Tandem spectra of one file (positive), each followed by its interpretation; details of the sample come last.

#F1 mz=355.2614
Major, 20-100%: 355.261 [precursor]
Minor, 0-20%: 81.069 [C6H9+]; 117.069 [C9H9+]; 119.085 [C9H11+]; 131.084 [C10H11+]; 135.114; 145.100 [C11H13+]; 147.116 [C11H15+]; 159.117 [C12H15+ (loss of C12H20O2)]; 161.130 [C12H17+ (loss of C12H18O2)]; 171.116 [C13H15+ (loss of C11H20O2)]; 185.130 [C14H17+ (loss of C10H18O2)]; 201.161 [C15H21+ (loss of C9H14O2)]; 213.162 [C16H21+ (loss of C8H14O2)]; 227.174; 241.194 [C18H25+ (loss of C6H10O2)]; 245.153 [C16H21O2+ (loss of C8H14)]; 254.197; 261.182 [C17H25O2+ (loss of C7H10)]; 319.237; 337.250 [C24H33O+ (loss of H2O)]; 353.246
-> Composition C24H35O2+; not identified further. Likely class: Steroids and steroid derivatives. Possibly formed in the source. RT = 4.4 min

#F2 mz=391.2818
Major, 20-100%: 355.261 [C24H35O2+ (loss of 2 H2O)]; 356.264; 373.271 [C24H37O3+ (loss of H2O)]; 389.264; 391.281 [precursor]
Minor, 0-20%: 133.100 [C10H13+]; 135.115 [C10H15+]; 143.083 [C11H11+]; 145.099 [C11H13+]; 147.115 [C11H15+]; 159.117 [C12H15+]; 161.130 [C12H17+]; 171.115 [C13H15+]; 185.130 [C14H17+]; 213.163 [C16H21+ (loss of C8H18O4)]; 245.157; 335.238; 337.256; 353.245; 371.256; 372.260; 374.273
-> Composition C24H39O4+; not identified further. Likely class: Steroids and steroid derivatives. RT = 4.7 min

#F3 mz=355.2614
Major, 20-100%: 355.261 [precursor]
Minor, 0-20%: 107.086 [C8H11+]; 119.085 [C9H11+]; 133.100 [C10H13+]; 145.100 [C11H13+]; 147.115 [C11H15+]; 157.100 [C12H13+ (loss of C12H22O2)]; 159.115 [C12H15+ (loss of C12H20O2)]; 161.131 [C12H17+ (loss of C12H18O2)]; 171.116 [C13H15+ (loss of C11H20O2)]; 185.132 [C14H17+ (loss of C10H18O2)]; 199.147 [C15H19+ (loss of C9H16O2)]; 211.146 [C16H19+ (loss of C8H16O2)]; 213.162 [C16H21+ (loss of C8H14O2)]; 227.180 [C17H23+ (loss of C7H12O2)]; 229.157 [C16H21O+ (loss of C8H14O)]; 239.178 [C18H23+ (loss of C6H12O2)]; 245.151 [C16H21O2+ (loss of C8H14)]; 247.168 [C16H23O2+ (loss of C8H12)]; 259.168 [C17H23O2+ (loss of C7H12)]; 261.183 [C17H25O2+ (loss of C7H10)]; 337.251 [C24H33O+ (loss of H2O)]
-> Composition C24H35O2+; not identified further. Likely class: Steroids and steroid derivatives. Possibly formed in the source. RT = 5.6 min

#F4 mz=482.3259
Major, 20-100%: 75.027 [C3H7S+]; 92.052 [C3H10NS+]; 335.187; 353.199; 446.309 [C27H44NO2S+ (loss of 2 H2O)]; 464.318 [C27H46NO3S+ (loss of H2O)]; 480.311; 482.330 [precursor]
Minor, 0-20%: 183.119 [C11H19S+]; 317.176 [C16H29O4S+ (loss of C11H19N)]; 317.228; 335.235; 336.195 [C19H30NO2S+ (loss of C8H18O2)]; 337.251; 354.203; 355.264; 428.302; 434.327; 447.312; 462.304; 465.329; 479.300
-> C27H48NO4S+; most likely C27H47NO4S as [M+H]+. No structure assigned. RT = 5.4 min.
Candidates for C27H47NO4S [M+H]+, with the chance of each: CSCCNC(=O)CCC(C)C1CCC2C3C(O)C(O)C4CC(O)CCC4(C)C3CCC12C 26%; CSCCNC(=O)CCC(C)C1CCC2C3C(O)CC4CC(O)CCC4(C)C3CC(O)C12C 11%; CSCCNC1CCC2(C)C(C1)CC(O)C1C2CC(O)C2(C)C(C(C)CCC(=O)O)CCC12 7%; other 56%

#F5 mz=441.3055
Major, 20-100%: 215.138 [C10H19N2O3+]; 441.306 [precursor]
Minor, 0-20%: 86.097 [C5H12N+]; 112.115; 116.070 [C5H10NO2+]; 120.079; 130.068; 169.132 [C9H17N2O+]; 173.094; 197.124; 199.180 [C11H23N2O+]; 216.142; 227.169; 265.108; 274.153; 403.204; 421.254; 422.182; 439.162; 439.198; 439.234; 439.289
-> C22H41N4O5+; most likely C22H40N4O5 as [M+H]+. No structure assigned. RT = 3.9 min.
Candidates for C22H40N4O5 [M+H]+, with the chance of each: CC(C)CC(N)C(=O)NC(CC(C)C)C(=O)N1CCCC1C(=O)NC(C(=O)O)C(C)C (in silico) 5%; CCC(C)C(NC(=O)C(N)CC(C)C)C(=O)N1CCCC1C(=O)NC(C(=O)O)C(C)C (in silico) 3%; CCC(C)C(N)C(=O)NC(CC(C)C)C(=O)N1CCCC1C(=O)NC(C(=O)O)C(C)C (in silico) 3%; other 89%

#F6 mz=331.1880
Major, 20-100%: 147.079 [C10H11O+ (loss of C10H16O3)]; 153.089 [C9H13O2+ (loss of C11H14O2)]; 193.122 [C12H17O2+ (loss of C8H10O2)]; 203.107 [C13H15O2+ (loss of C7H12O2)]; 279.231; 283.168 [C19H23O2+ (loss of CH4O2)]; 284.172; 285.181 [C19H25O2+ (loss of CH2O2)]; 286.183; 287.197 [C19H27O2+ (loss of CO2)]; 313.177 [C20H25O3+ (loss of H2O)]; 315.190; 331.186 [precursor]
Minor, 0-20%: 147.116 [C11H15+ (loss of C9H12O4)]; 163.075 [C10H11O2+ (loss of C10H16O2)]; 177.089 [C11H13O2+ (loss of C9H14O2)]; 189.086; 195.115 [C15H15+ (loss of C5H12O4)]; 239.179 [C18H23+ (loss of C2H4O4)]; 269.189 [C19H25O+ (loss of CH2O3)]; 297.239; 329.181
-> Composition C20H27O4+; not identified further. RT = 5.1 min

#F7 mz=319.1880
Major, 20-100%: 151.074 [C9H11O2+ (loss of C10H16O2)]; 161.090; 165.090 [C10H13O2+ (loss of C9H14O2)]; 166.091; 177.091 [C11H13O2+ (loss of C8H14O2)]; 189.089 [C12H13O2+ (loss of C7H14O2)]; 203.106 [C13H15O2+ (loss of C6H12O2)]; 243.131; 283.170 [C19H23O2+ (loss of 2 H2O)]; 301.175 [C19H25O3+ (loss of H2O)]; 319.190 [precursor]
Minor, 0-20%: 123.088; 161.131 [C12H17+ (loss of C7H10O4)]; 163.112 [C11H15O+ (loss of C8H12O3)]; 191.106 [C12H15O2+ (loss of C7H12O2)]; 199.147 [C15H19+ (loss of C4H8O4)]; 204.108; 205.119 [C13H17O2+ (loss of C6H10O2)]; 273.181 [C18H25O2+ (loss of CH2O2)]; 295.161; 301.146; 302.182
-> Composition C19H27O4+; not identified further. RT = 5.5 min

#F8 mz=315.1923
Major, 20-100%: 117.070 [C9H9+ (loss of C11H18O3)]; 121.066; 131.084 [C10H11+ (loss of C10H16O3)]; 133.099 [C10H13+ (loss of C10H14O3)]; 167.085 [C13H11+ (loss of C7H16O3)]; 173.129; 179.086; 193.101; 209.130 [C16H17+ (loss of C4H10O3)]; 251.180 [C19H23+ (loss of CH2O2 + H2O)]; 267.175 [C19H23O+ (loss of CH4O2)]; 269.186 [C19H25O+ (loss of CH2O2)]; 270.197; 297.182 [C20H25O2+ (loss of H2O)]; 298.183; 313.186; 315.192
Minor, 0-20%: 126.146; 181.104; 197.135; 211.110 [C15H15O+ (loss of C5H12O2)]; 253.187
-> Composition C20H27O3+; not identified further. RT = 4.3 min

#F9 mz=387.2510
Major, 20-100%: 311.199 [C21H27O2+ (loss of C3H8O2)]; 355.264; 369.239 [C24H33O3+ (loss of H2O)]; 370.244; 387.253 [precursor]
Minor, 0-20%: 105.070 [C8H9+]; 119.084 [C9H11+]; 155.084 [C12H11+]; 159.114; 169.101 [C13H13+]; 171.115 [C13H15+]; 173.097 [C12H13O+]; 181.102 [C14H13+]; 183.116 [C14H15+]; 195.115 [C15H15+ (loss of C9H20O4)]; 197.129; 210.139; 293.189 [C21H25O+ (loss of C3H10O3)]; 333.221 [C24H29O+ (loss of 3 H2O)]; 351.234 [C24H31O2+ (loss of 2 H2O)]; 371.243; 373.274
-> Composition C24H35O4+; not identified further. RT = 5.7 min

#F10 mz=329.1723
Major, 20-100%: 237.162 [C18H21+ (loss of C2H4O4)]; 283.167 [C19H23O2+ (loss of CH2O2)]; 284.170; 329.173 [precursor]
Minor, 0-20%: 155.086 [C12H11+ (loss of C8H14O4)]; 165.063; 165.090 [C10H13O2+ (loss of C10H12O2)]; 168.089; 169.100 [C13H13+ (loss of C7H12O4)]; 181.099 [C14H13+ (loss of C6H12O4)]; 189.087; 195.116 [C15H15+ (loss of C5H10O4)]; 196.137; 201.091 [C13H13O2+ (loss of C7H12O2)]; 203.104 [C13H15O2+ (loss of C7H10O2)]; 215.105 [C14H15O2+ (loss of C6H10O2)]; 227.104 [C15H15O2+ (loss of C5H10O2)]; 238.162; 241.121 [C16H17O2+ (loss of C4H8O2)]; 267.175 [C19H23O+ (loss of CH2O3)]; 268.143; 285.175
-> Composition C20H25O4+; not identified further. RT = 4.7 min

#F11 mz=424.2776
Major, 20-100%: 168.136 [C10H18NO+]; 196.130; 309.215 [C17H29N2O3+ (loss of C5H9NO2)]; 371.258; 389.265; 424.276 [precursor]
Minor, 0-20%: 116.071 [C5H10NO2+]; 119.080 [C4H11N2O2+]; 160.077; 169.143; 197.137; 281.215; 307.173; 310.220; 353.247; 354.252; 369.241; 373.268; 387.247; 405.264; 407.278; 422.176
-> C22H38N3O5+; most likely C22H37N3O5 as [M+H]+. No structure assigned. RT = 4.7 min

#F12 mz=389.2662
Major, 20-100%: 353.246 [C24H33O2+ (loss of 2 H2O)]; 371.257 [C24H35O3+ (loss of H2O)]; 372.257; 389.268 [precursor]
Minor, 0-20%: 95.086 [C7H11+]; 131.085 [C10H11+]; 157.100 [C12H13+]; 159.118 [C12H15+]; 171.116 [C13H15+]; 175.110 [C12H15O+]; 185.130 [C14H17+]; 199.148 [C15H19+ (loss of C9H18O4)]; 209.128; 211.147 [C16H19+ (loss of C8H18O4)]; 237.163; 245.152 [C16H21O2+ (loss of C8H16O2)]; 252.190; 335.235 [C24H31O+ (loss of 3 H2O)]; 354.244; 369.240; 373.262; 387.247
-> Composition C24H37O4+; not identified further. RT = 4.2 min.
Candidates, with the chance of each: 3beta-Hydroxy-11-oxo-5beta-chol-8-en-24-oic Acid, CC(CCC(=O)O)C1CCC2C3=C(C(=O)CC21C)C1(C)CCC(O)CC1CC3 as [M+H]+ 4%; 3,12-Diketocholanic acid, CC(CCC(=O)O)C1CCC2C3CCC4CC(=O)CCC4(C)C3CC(=O)C12C as [M+H]+ 4%; 3beta,7alpha,12alpha-Trihydroxychol-5-en-24-oic Acid, CC(CCC(=O)O)C1CCC2C3C(O)C=C4CC(O)CCC4(C)C3CC(O)C12C as [M+H-H2O]+ 3%; other 89%

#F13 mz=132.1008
Major, 20-100%: 86.097 [C5H12N+ (loss of CH2O2)]; 132.100 [precursor]
Minor, 0-20%: 87.098
-> C6H14NO2+; most likely C6H13NO2 as [M+H]+. No structure assigned. Likely class: Carboxylic acids and derivatives. RT = 4.4 min.
Candidates for C6H13NO2 [M+H]+, with the chance of each: Leucine, CC(C)CC(N)C(=O)O 28%; Isoleucine, CCC(C)C(N)C(=O)O 8%; other 64%

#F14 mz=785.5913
Major, 20-100%: 357.277 [C24H37O2+]; 358.279
Minor, 0-20%: 135.118 [C10H15+]; 173.132; 180.103; 181.121; 195.141; 221.152 [C14H21O2+]; 243.209 [C18H27+]; 247.172; 275.205; 302.210; 327.281; 355.264 [C24H35O2+]; 357.190; 359.285; 373.272 [C24H37O3+]; 375.290 [C24H39O3+]; 376.289; 391.280 [C24H39O4+]; 392.283; 397.307 [C27H41O2+]
-> Composition C48H81O8+; not identified further. RT = 5.8 min

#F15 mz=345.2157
Major, 20-100%: 284.200 [C19H26NO+ (loss of CH3NO2)]; 285.196 [C18H25N2O+ (loss of C2H4O2)]; 345.217 [precursor]
Minor, 0-20%: 146.058 [C9H8NO+ (loss of C11H21NO2)]; 147.054 [C8H7N2O+ (loss of C12H22O2)]; 148.058; 149.069 [C8H9N2O+ (loss of C12H20O2)]; 162.056 [C9H8NO2+ (loss of C11H21NO)]; 168.900; 184.073 [C12H10NO+ (loss of C8H19NO2)]; 185.076; 187.083; 201.063 [C11H9N2O2+ (loss of C9H20O)]; 205.057 [C10H9N2O3+ (loss of C10H20)]; 206.064; 216.063 [C12H10NO3+ (loss of C8H19N)]; 219.075 [C11H11N2O3+ (loss of C9H18)]; 286.200; 309.186; 310.182 [C20H24NO2+ (loss of H2O + NH3)]; 327.205 [C20H27N2O2+ (loss of H2O)]; 328.188 [C20H26NO3+ (loss of NH3)]
-> Best formula C20H28N2O3 as [M+H]+; not identified further. RT = 5.7 min

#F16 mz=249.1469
Major, 20-100%: 203.142 [C14H19O+ (loss of CH2O2)]; 231.136 [C15H19O2+ (loss of H2O)]
Minor, 0-20%: 119.086; 126.895; 157.103; 163.110; 175.108; 175.147; 185.129; 189.135; 204.147; 232.143; 238.133; 249.145 [precursor]
-> Composition C15H21O3+; not identified further. RT = 4.4 min

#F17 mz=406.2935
Major, 20-100%: 388.282 [C24H38NO3+ (loss of H2O)]; 406.294 [precursor]
Minor, 0-20%: 121.100 [C9H13+]; 133.099 [C10H13+]; 145.101 [C11H13+]; 146.027; 157.100 [C12H13+]; 159.116 [C12H15+]; 169.095; 175.110 [C12H15O+]; 177.130; 270.196; 351.227; 353.250; 354.252; 369.241; 371.255 [C24H35O3+ (loss of H2O + NH3)]; 372.260; 387.253; 388.184; 389.270 [C24H37O4+ (loss of NH3)]; 404.209
-> Composition C24H40NO4+; not identified further. RT = 4.1 min.
Candidates, with the chance of each: 3,12-Diketocholanic acid, CC(CCC(=O)O)C1CCC2C3CCC4CC(=O)CCC4(C)C3CC(=O)C12C as [M+NH4]+ 24%; CC(CCC(=O)O)C1CCC2C3C(O)CC4CC(N)CCC4(C)C3CC(=O)C12C as [M+H]+ 6%; C=C1C(=O)OCC1C1CCC2(O)C3CCC4CC(O)CCC4(C)C3CCC12C as [M+NH4]+ 5%; 3,7-Diketocholanic acid, CC(CCC(=O)O)C1CCC2C3C(=O)CC4CC(=O)CCC4(C)C3CCC12C as [M+NH4]+ 4%; other 61%

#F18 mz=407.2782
Major, 20-100%: 351.232; 353.245 [C24H33O2+ (loss of 3 H2O)]; 355.258; 369.242; 371.256 [C24H35O3+ (loss of 2 H2O)]; 387.249; 389.268 [C24H37O4+ (loss of H2O)]; 405.266; 407.276 [precursor]
Minor, 0-20%: 99.077; 159.118 [C12H15+]; 175.105; 187.153; 195.114 [C15H15+]; 195.137 [C12H19O2+]; 197.133 [C15H17+]; 323.236 [C23H31O+ (loss of CH8O4)]; 343.263 [C23H35O2+ (loss of CH2O2 + H2O)]; 354.250; 372.264; 388.252; 390.270
-> Composition C24H39O5+; not identified further. RT = 4.7 min

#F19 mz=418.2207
Major, 20-100%: 131.085 [C10H11+]; 285.183 [C19H25O2+ (loss of C4H7NO4)]; 286.186; 418.221 [precursor]
Minor, 0-20%: 106.049 [C3H8NO3+]; 112.111; 115.054; 117.069; 119.086; 133.101 [C10H13+]; 151.152; 157.103; 159.117; 171.115; 183.113; 239.178; 253.192; 286.135; 290.136; 372.217 [C22H30NO4+ (loss of CH2O2)]; 381.319; 400.208
-> Composition C23H32NO6+; not identified further. RT = 4.8 min

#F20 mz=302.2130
Major, 20-100%: 95.086 [C7H11+]; 133.102; 161.131 [C12H17+ (loss of C4H15NO2S)]; 165.162 [C12H21+ (loss of C4H11NO2S)]; 189.164 [C14H21+ (loss of C2H11NO2S)]; 207.173 [C14H23O+ (loss of C2H9NOS)]; 285.186 [C16H29O2S+ (loss of NH3)]; 302.214 [precursor]
Minor, 0-20%: 81.069 [C6H9+]; 97.101 [C7H13+]; 109.100 [C8H13+ (loss of C8H19NO2S)]; 123.117 [C9H15+ (loss of C7H17NO2S)]; 127.073 [C7H11O2+ (loss of C9H21NS)]; 137.098; 147.114; 150.972; 180.099; 201.165; 225.180; 273.168; 286.183 [C15H28NO2S+ (loss of CH4)]; 287.186
-> Composition C16H32NO2S+; not identified further. RT = 5.9 min

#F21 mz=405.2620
Major, 20-100%: 351.230 [C24H31O2+ (loss of 3 H2O)]; 353.245; 369.241 [C24H33O3+ (loss of 2 H2O)]; 371.260; 387.250 [C24H35O4+ (loss of H2O)]; 405.263 [precursor]
Minor, 0-20%: 95.087; 157.102; 171.118 [C13H15+]; 209.130 [C16H17+ (loss of C8H20O5)]; 215.148; 225.165 [C17H21+ (loss of C7H16O5)]; 333.224 [C24H29O+ (loss of H8O4)]; 335.230; 354.251; 361.194; 372.262; 373.269; 388.256; 389.271; 403.244; 403.269
-> Composition C24H37O5+; not identified further. Likely class: Steroids and steroid derivatives. RT = 4.9 min

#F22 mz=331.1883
Major, 20-100%: 131.088; 143.086 [C11H11+ (loss of C9H16O4)]; 145.064 [C10H9O+ (loss of C10H18O3)]; 155.092; 169.102 [C13H13+ (loss of C7H14O4)]; 181.102 [C14H13+ (loss of C6H14O4)]; 189.092 [C12H13O2+ (loss of C8H14O2)]; 197.131 [C15H17+ (loss of C5H10O4)]; 207.116; 209.124; 211.113 [C15H15O+ (loss of C5H12O3)]; 211.147 [C16H19+ (loss of C4H8O4)]; 251.180 [C19H23+ (loss of CH4O4)]; 267.172 [C19H23O+ (loss of CH2O2 + H2O)]; 268.179; 269.185; 283.169 [C19H23O2+ (loss of CH4O2)]; 285.185 [C19H25O2+ (loss of CH2O2)]; 286.185; 314.177; 315.188; 331.187 [precursor]
-> Composition C20H27O4+; not identified further. RT = 4.2 min

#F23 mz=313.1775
Major, 20-100%: 211.110 [C15H15O+ (loss of C5H10O2)]; 267.173 [C19H23O+ (loss of CH2O2)]; 269.189 [C19H25O+ (loss of CO2)]; 313.178 [precursor]
Minor, 0-20%: 119.087; 145.063 [C10H9O+ (loss of C10H16O2)]; 145.101 [C11H13+ (loss of C9H12O3)]; 155.083 [C12H11+ (loss of C8H14O3)]; 169.106; 175.114; 182.104; 187.109 [C13H15O+ (loss of C7H10O2)]; 195.114 [C15H15+ (loss of C5H10O3)]; 196.120; 197.094 [C14H13O+ (loss of C6H12O2)]; 209.130 [C16H17+ (loss of C4H8O3)]; 212.114; 225.126 [C16H17O+ (loss of C4H8O2)]; 249.164 [C19H21+ (loss of CH2O2 + H2O)]; 251.180 [C19H23+ (loss of CH2O3)]; 268.178; 297.186
-> Composition C20H25O3+; not identified further. RT = 4.2 min

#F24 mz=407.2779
Major, 20-100%: 353.247 [C24H33O2+ (loss of 3 H2O)]; 371.257 [C24H35O3+ (loss of 2 H2O)]; 389.265 [C24H37O4+ (loss of H2O)]
Minor, 0-20%: 119.084 [C9H11+]; 123.080 [C8H11O+]; 131.081; 132.100; 145.098; 157.100 [C12H13+]; 159.117 [C12H15+]; 173.131 [C13H17+]; 183.117 [C14H15+]; 197.131 [C15H17+]; 211.147 [C16H19+ (loss of C8H20O5)]; 259.171 [C17H23O2+ (loss of C7H16O3)]; 335.227; 354.243; 369.241; 372.252; 390.273; 405.212; 405.257
-> Composition C24H39O5+; not identified further. RT = 3.7 min

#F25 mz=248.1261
Major, 20-100%: 116.070 [C5H10NO2+ (loss of C9H8O)]; 248.127 [precursor]
Minor, 0-20%: 105.071 [C8H9+ (loss of C6H9NO3)]; 116.040; 117.071; 132.050; 135.064; 160.070; 173.134; 178.060; 191.137; 198.082; 202.122 [C13H16NO+ (loss of CH2O2)]; 203.142; 205.014; 217.171; 219.108; 220.150; 225.061; 229.110; 230.126; 239.115
-> C14H18NO3+; most likely C14H17NO3 as [M+H]+. No structure assigned. RT = 3.7 min.
Candidates for C14H17NO3 [M+H]+, with the chance of each: 1-(3-phenylpropanoyl)pyrrolidine-2-carboxylic acid, O=C(O)C1CCCN1C(=O)CCc1ccccc1 43%; other 57%

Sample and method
Species: Mus musculus
Acquired on: maXis
Sample metadata: antibiotics: none; strain: FVB; method: reverse phase C18, ESI positive, maXis Impact HD; extract: ethanol-water (9:1); genotype: Iga knockout; time: 5 months; treatment: high-fat diet; health: FVB, NASH driven HCC, no IgA; material: feces
Study: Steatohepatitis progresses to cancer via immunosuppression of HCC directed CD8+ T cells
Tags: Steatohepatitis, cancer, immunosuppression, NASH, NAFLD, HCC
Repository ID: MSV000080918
